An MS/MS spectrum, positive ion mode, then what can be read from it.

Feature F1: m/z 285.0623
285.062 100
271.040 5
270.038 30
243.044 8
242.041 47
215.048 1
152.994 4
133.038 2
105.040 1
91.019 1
Best formula C10H12ClF3N2O2 as [M+H]+; not identified further. Retention time: 213 s.

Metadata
Species: Rivulariaceae (cyanobacteria)
Acquired on: maXis
Preparation in this study: Cyanobacteria extracts and SPE fractions; UltiMate 3000 UPLC, Kinetex 1.7 um C18 column (50x2.1 mm), maXis Impact HD Q-TOF, ESI.
Method: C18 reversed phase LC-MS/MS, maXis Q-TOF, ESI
Extract: crude extract
Dataset: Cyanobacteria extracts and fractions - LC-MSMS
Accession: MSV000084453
